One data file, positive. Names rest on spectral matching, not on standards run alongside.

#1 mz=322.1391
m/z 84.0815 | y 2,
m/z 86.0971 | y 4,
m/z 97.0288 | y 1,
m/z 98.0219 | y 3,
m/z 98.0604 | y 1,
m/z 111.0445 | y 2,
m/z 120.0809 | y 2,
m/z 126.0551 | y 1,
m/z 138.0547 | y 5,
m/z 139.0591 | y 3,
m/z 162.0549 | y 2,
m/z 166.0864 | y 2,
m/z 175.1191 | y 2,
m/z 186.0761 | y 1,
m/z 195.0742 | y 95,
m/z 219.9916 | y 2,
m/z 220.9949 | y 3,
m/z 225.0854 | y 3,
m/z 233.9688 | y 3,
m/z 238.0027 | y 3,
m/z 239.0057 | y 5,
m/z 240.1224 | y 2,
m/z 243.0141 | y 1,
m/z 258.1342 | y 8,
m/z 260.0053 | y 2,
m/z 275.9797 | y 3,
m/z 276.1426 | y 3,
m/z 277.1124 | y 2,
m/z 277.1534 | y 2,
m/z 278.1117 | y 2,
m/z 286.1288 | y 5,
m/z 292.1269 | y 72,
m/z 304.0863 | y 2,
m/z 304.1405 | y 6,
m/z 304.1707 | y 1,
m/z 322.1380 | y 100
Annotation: Unknown. RT = 43 s

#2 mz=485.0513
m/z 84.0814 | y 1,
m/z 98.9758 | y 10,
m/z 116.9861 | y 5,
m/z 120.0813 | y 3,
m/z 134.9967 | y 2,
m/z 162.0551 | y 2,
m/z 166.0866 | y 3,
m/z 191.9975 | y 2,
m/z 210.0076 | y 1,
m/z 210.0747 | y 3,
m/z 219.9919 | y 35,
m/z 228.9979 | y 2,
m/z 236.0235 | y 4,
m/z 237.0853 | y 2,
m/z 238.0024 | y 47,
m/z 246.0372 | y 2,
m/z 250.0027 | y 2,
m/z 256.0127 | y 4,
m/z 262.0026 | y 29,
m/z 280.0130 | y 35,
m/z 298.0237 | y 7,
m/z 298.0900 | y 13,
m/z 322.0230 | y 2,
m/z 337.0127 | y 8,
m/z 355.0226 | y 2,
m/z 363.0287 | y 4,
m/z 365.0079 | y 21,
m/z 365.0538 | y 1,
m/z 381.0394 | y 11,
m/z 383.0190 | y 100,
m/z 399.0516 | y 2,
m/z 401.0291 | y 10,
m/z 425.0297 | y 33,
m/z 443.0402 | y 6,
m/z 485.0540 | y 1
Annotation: No annotation. RT = 43 s

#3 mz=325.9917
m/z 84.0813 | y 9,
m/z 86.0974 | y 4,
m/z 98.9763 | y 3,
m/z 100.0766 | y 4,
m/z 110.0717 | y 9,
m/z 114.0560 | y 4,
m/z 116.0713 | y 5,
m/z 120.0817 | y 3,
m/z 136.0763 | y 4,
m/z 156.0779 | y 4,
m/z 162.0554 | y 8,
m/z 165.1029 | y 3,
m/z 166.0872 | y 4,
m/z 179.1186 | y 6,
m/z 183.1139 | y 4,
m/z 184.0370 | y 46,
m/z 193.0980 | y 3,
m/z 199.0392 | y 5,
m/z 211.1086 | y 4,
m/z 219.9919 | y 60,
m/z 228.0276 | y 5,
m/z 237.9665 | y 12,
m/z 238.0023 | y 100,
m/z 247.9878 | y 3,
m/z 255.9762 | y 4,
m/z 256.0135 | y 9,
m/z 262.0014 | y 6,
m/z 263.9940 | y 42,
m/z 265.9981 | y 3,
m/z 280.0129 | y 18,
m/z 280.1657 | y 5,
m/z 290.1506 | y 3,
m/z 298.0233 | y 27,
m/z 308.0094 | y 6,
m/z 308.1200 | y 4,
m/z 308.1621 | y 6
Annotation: No annotation. RT = 44 s

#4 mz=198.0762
m/z 81.0341 | y 2 | ann C5H5O+,
m/z 81.0704 | y 1 | ann C6H9+,
m/z 84.0813 | y 1 | ann C5H10N+,
m/z 85.0289 | y 1 | ann C4H5O2+,
m/z 86.0606 | y 1,
m/z 96.0812 | y 1,
m/z 108.0448 | y 2 | ann C6H6NO+,
m/z 110.0605 | y 1 | ann C6H8NO+,
m/z 112.0396 | y 1 | ann C5H6NO2+,
m/z 114.0554 | y 6 | ann C5H8NO2+,
m/z 116.0710 | y 5 | ann C5H10NO2+,
m/z 124.0760 | y 12 | ann C7H10NO+,
m/z 126.0553 | y 4 | ann C6H8NO2+,
m/z 128.0708 | y 1,
m/z 134.0600 | y 1 | ann C8H8NO+,
m/z 136.0758 | y 1,
m/z 138.0549 | y 1 | ann C7H8NO2+,
m/z 140.0709 | y 1,
m/z 152.0708 | y 11 | ann C8H10NO2+,
m/z 152.1066 | y 1,
m/z 162.0551 | y 1 | ann C9H8NO2+,
m/z 162.0910 | y 1,
m/z 166.0488 | y 1,
m/z 170.0813 | y 16 | ann C8H12NO3+,
m/z 180.0655 | y 4 | ann C9H10NO3+,
m/z 180.1004 | y 2,
m/z 181.0495 | y 1 | ann C9H9O4+,
m/z 198.0763 | y 100 | ann C9H12NO4+ (precursor)
Annotation: Composition C9H12NO4+; not identified further. RT = 45 s

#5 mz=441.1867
m/z 81.0339 | y 1,
m/z 84.0450 | y 2,
m/z 96.0450 | y 3,
m/z 97.0286 | y 1,
m/z 98.0606 | y 5 | ann C5H8NO+,
m/z 109.0288 | y 2,
m/z 120.0811 | y 36 | ann C8H10N+,
m/z 126.0553 | y 14 | ann C6H8NO2+,
m/z 131.0493 | y 1,
m/z 138.0551 | y 100 | ann C7H8NO2+,
m/z 144.0657 | y 20 | ann C6H10NO3+,
m/z 149.0597 | y 1,
m/z 166.0864 | y 26 | ann C9H12NO2+,
m/z 168.0656 | y 35 | ann C8H10NO3+,
m/z 186.0763 | y 41 | ann C8H12NO4+,
m/z 235.9639 | y 2,
m/z 249.9801 | y 1,
m/z 276.1080 | y 48 | ann C11H18NO7+,
m/z 277.9743 | y 3,
m/z 380.9806 | y 2,
m/z 405.1664 | y 1,
m/z 441.1893 | y 1 | ann C20H29N2O9+ (precursor)
Annotation: Likely formula C20H28N2O9 ([M+H]+, ion C20H29N2O9+). RT = 49 s

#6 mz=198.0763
m/z 81.0341 | y 1 | ann C5H5O+,
m/z 81.0706 | y 1,
m/z 84.0448 | y 1 | ann C4H6NO+,
m/z 84.0814 | y 1 | ann C5H10N+,
m/z 85.0291 | y 1 | ann C4H5O2+,
m/z 86.0607 | y 1,
m/z 96.0812 | y 1,
m/z 98.0606 | y 1,
m/z 110.0605 | y 1 | ann C6H8NO+,
m/z 110.0716 | y 1,
m/z 112.0397 | y 1 | ann C5H6NO2+,
m/z 114.0554 | y 6 | ann C5H8NO2+,
m/z 116.0711 | y 5 | ann C5H10NO2+,
m/z 124.0760 | y 13 | ann C7H10NO+,
m/z 126.0554 | y 1 | ann C6H8NO2+,
m/z 127.0392 | y 1,
m/z 134.0604 | y 1 | ann C8H8NO+,
m/z 136.0760 | y 1 | ann C8H10NO+,
m/z 138.0550 | y 1 | ann C7H8NO2+,
m/z 140.0707 | y 1,
m/z 145.0491 | y 1,
m/z 152.0707 | y 7 | ann C8H10NO2+,
m/z 152.1071 | y 2,
m/z 156.0655 | y 1,
m/z 162.0550 | y 1 | ann C9H8NO2+,
m/z 166.0501 | y 1 | ann C8H8NO3+,
m/z 170.0814 | y 15 | ann C8H12NO3+,
m/z 180.0652 | y 4 | ann C9H10NO3+,
m/z 180.1008 | y 3,
m/z 181.0489 | y 1,
m/z 198.0764 | y 100 | ann C9H12NO4+ (precursor)
Annotation: Composition C9H12NO4+; not identified further. RT = 51 s.
Chance of each structure for C9H13NO5 [M+H-H2O]+: Succinyl-L-proline, O=C(O)CCC(=O)N1CCCC1C(=O)O, p=19%; none of these, p=81%

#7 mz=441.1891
m/z 84.0450 | y 4,
m/z 84.0814 | y 2,
m/z 96.0449 | y 4,
m/z 98.0605 | y 5 | ann C5H8NO+,
m/z 109.0287 | y 2,
m/z 116.0710 | y 2,
m/z 120.0812 | y 40 | ann C8H10N+,
m/z 126.0553 | y 14 | ann C6H8NO2+,
m/z 127.0391 | y 2,
m/z 138.0552 | y 100 | ann C7H8NO2+,
m/z 141.0882 | y 1,
m/z 144.0656 | y 19 | ann C6H10NO3+,
m/z 166.0864 | y 28 | ann C9H12NO2+,
m/z 168.0658 | y 35 | ann C8H10NO3+,
m/z 186.0763 | y 37 | ann C8H12NO4+,
m/z 207.9982 | y 3,
m/z 231.1395 | y 1,
m/z 261.1237 | y 2,
m/z 276.1081 | y 49 | ann C11H18NO7+,
m/z 277.9748 | y 1,
m/z 369.7325 | y 2,
m/z 380.9786 | y 2,
m/z 381.0347 | y 1
Annotation: Likely formula C20H28N2O9 ([M+H]+, ion C20H29N2O9+). RT = 51 s

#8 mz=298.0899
m/z 83.0111 | y 3 | ann C2H4NaO2+,
m/z 84.0815 | y 1,
m/z 87.0449 | y 1,
m/z 91.0549 | y 1,
m/z 110.0716 | y 1,
m/z 113.0212 | y 3 | ann C3H6NaO3+,
m/z 120.0810 | y 3 | ann C8H10N+,
m/z 130.0655 | y 1,
m/z 130.0865 | y 1,
m/z 131.0584 | y 1,
m/z 132.0812 | y 1,
m/z 136.0619 | y 1,
m/z 137.0598 | y 1,
m/z 138.0551 | y 1,
m/z 148.0370 | y 1,
m/z 152.0567 | y 3 | ann C4H10NO5+,
m/z 156.0807 | y 1,
m/z 162.0551 | y 1,
m/z 166.0728 | y 8,
m/z 166.0865 | y 1,
m/z 178.0867 | y 1,
m/z 195.1487 | y 1,
m/z 208.0582 | y 13 | ann C8H11NNaO4+,
m/z 216.1025 | y 1,
m/z 219.9921 | y 3,
m/z 223.1448 | y 1,
m/z 226.0687 | y 33 | ann C8H13NNaO5+,
m/z 234.1124 | y 5,
m/z 238.0023 | y 5,
m/z 244.0984 | y 1,
m/z 252.1241 | y 1,
m/z 256.0122 | y 1,
m/z 262.1075 | y 3,
m/z 280.0852 | y 1,
m/z 280.1179 | y 5,
m/z 298.0899 | y 100 | ann C11H17NNaO7+ (precursor)
Annotation: Likely formula C11H17NO7 ([M+Na]+, ion C11H17NNaO7+). RT = 51 s.
Chance of each structure for C11H17NO7 [M+Na]+: CC(O)=NC1C2OCC(O2)C(O)C1OC(C)C(=O)O, p=28%; CC(=O)NC1C2COC(O2)C(O)C1OC(C)C(=O)O, p=8%; C=CC(=O)N(C(C)=O)C1C(O)OC(CO)C(O)C1O, p=6%; none of these, p=58%

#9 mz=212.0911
m/z 84.0812 | y 3 | ann C5H10N+,
m/z 86.0968 | y 2,
m/z 87.0447 | y 5 | ann C4H7O2+,
m/z 95.0501 | y 2,
m/z 98.0602 | y 3 | ann C5H8NO+,
m/z 101.0599 | y 3 | ann C5H9O2+,
m/z 110.0239 | y 2,
m/z 110.0605 | y 2 | ann C6H8NO+,
m/z 112.0397 | y 5 | ann C5H6NO2+,
m/z 114.0551 | y 4 | ann C5H8NO2+,
m/z 116.0707 | y 2,
m/z 122.0601 | y 2 | ann C7H8NO+,
m/z 124.0756 | y 2 | ann C7H10NO+,
m/z 125.0710 | y 3,
m/z 126.0553 | y 6 | ann C6H8NO2+,
m/z 128.0710 | y 2,
m/z 137.0573 | y 2,
m/z 138.0915 | y 3 | ann C8H12NO+,
m/z 148.0754 | y 4 | ann C9H10NO+,
m/z 152.0708 | y 5 | ann C8H10NO2+,
m/z 159.0806 | y 2,
m/z 164.0701 | y 2,
m/z 166.0503 | y 5 | ann C8H8NO3+,
m/z 166.0861 | y 15 | ann C9H12NO2+,
m/z 166.0979 | y 5,
m/z 166.1222 | y 4,
m/z 168.0034 | y 8,
m/z 180.0645 | y 2,
m/z 184.0970 | y 57 | ann C9H14NO3+,
m/z 189.0068 | y 5,
m/z 194.0448 | y 3,
m/z 194.0808 | y 14 | ann C10H12NO3+,
m/z 194.1152 | y 4,
m/z 195.0770 | y 9,
m/z 207.0175 | y 6,
m/z 212.0908 | y 100 | ann C10H14NO4+ (precursor)
Annotation: Likely formula C10H13NO4 ([M+H]+, ion C10H14NO4+). RT = 54 s

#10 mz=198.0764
m/z 81.0341 | y 1 | ann C5H5O+,
m/z 81.0704 | y 1 | ann C6H9+,
m/z 84.0814 | y 1 | ann C5H10N+,
m/z 85.0292 | y 1 | ann C4H5O2+,
m/z 86.0607 | y 1 | ann C4H8NO+,
m/z 96.0447 | y 1 | ann C5H6NO+,
m/z 96.0810 | y 1,
m/z 98.0605 | y 1,
m/z 110.0605 | y 1 | ann C6H8NO+,
m/z 110.0716 | y 1,
m/z 112.0398 | y 1 | ann C5H6NO2+,
m/z 114.0554 | y 6 | ann C5H8NO2+,
m/z 116.0710 | y 5 | ann C5H10NO2+,
m/z 124.0398 | y 1,
m/z 124.0760 | y 13 | ann C7H10NO+,
m/z 126.0557 | y 1 | ann C6H8NO2+,
m/z 127.0394 | y 1,
m/z 134.0602 | y 1 | ann C8H8NO+,
m/z 136.0759 | y 1,
m/z 138.0553 | y 1 | ann C7H8NO2+,
m/z 140.0708 | y 1 | ann C7H10NO2+,
m/z 145.0497 | y 1 | ann C6H9O4+,
m/z 152.0442 | y 1,
m/z 152.0707 | y 8 | ann C8H10NO2+,
m/z 152.1071 | y 2,
m/z 156.0657 | y 1 | ann C7H10NO3+,
m/z 162.0909 | y 1,
m/z 170.0812 | y 15 | ann C8H12NO3+,
m/z 180.0648 | y 3,
m/z 180.1008 | y 3,
m/z 198.0763 | y 100 | ann C9H12NO4+ (precursor)
Annotation: Composition C9H12NO4+; not identified further. RT = 56 s.
Chance of each structure for C9H13NO5 [M+H-H2O]+: Succinyl-L-proline, O=C(O)CCC(=O)N1CCCC1C(=O)O, p=19%; none of these, p=81%

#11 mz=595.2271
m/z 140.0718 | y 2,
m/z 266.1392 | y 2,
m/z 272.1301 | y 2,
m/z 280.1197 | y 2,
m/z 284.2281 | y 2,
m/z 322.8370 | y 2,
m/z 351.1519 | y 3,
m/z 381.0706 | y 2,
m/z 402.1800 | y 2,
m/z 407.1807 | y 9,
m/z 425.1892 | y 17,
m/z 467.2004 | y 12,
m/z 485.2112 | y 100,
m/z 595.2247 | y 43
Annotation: No confident match or formula. RT = 57 s

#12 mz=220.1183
m/z 85.0654 | y 7 | ann C5H9O+,
m/z 86.0970 | y 2 | ann C5H12N+,
m/z 87.0810 | y 2 | ann C5H11O+,
m/z 90.0555 | y 100 | ann C3H8NO2+,
m/z 95.0496 | y 4 | ann C6H7O+,
m/z 98.0241 | y 9 | ann C4H4NO2+,
m/z 100.0397 | y 2 | ann C4H6NO2+,
m/z 103.0758 | y 8 | ann C5H11O2+,
m/z 113.0600 | y 2 | ann C6H9O2+,
m/z 116.0345 | y 18 | ann C4H6NO3+,
m/z 124.0759 | y 14 | ann C7H10NO+,
m/z 131.0703 | y 1 | ann C6H11O3+,
m/z 142.0863 | y 8 | ann C7H12NO2+,
m/z 146.0601 | y 1,
m/z 146.0809 | y 1,
m/z 156.1019 | y 2 | ann C8H14NO2+,
m/z 160.0968 | y 3 | ann C7H14NO3+,
m/z 166.0862 | y 4 | ann C9H12NO2+,
m/z 174.0549 | y 4,
m/z 174.1126 | y 4 | ann C8H16NO3+,
m/z 184.0969 | y 30 | ann C9H14NO3+,
m/z 202.0506 | y 2,
m/z 202.1074 | y 43 | ann C9H16NO4+,
m/z 202.1431 | y 5,
m/z 220.1177 | y 45 | ann C9H18NO5+ (precursor)
Annotation: Neutral formula C9H17NO5 ([M+H]+); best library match pantothenic acid, SMILES CC(C)(CO)C(O)C(=O)NCCC(=O)O. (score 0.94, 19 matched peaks). RT = 58 s

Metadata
Organism: Mus musculus
MS platform: Q Exactive
Study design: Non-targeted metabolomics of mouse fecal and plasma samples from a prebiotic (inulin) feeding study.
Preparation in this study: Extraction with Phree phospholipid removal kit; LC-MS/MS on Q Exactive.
Sample metadata: extract: Phree phospholipid removal kit; treatment: inulin prebiotic; material: feces
Title: Plasma and Fecal Samples
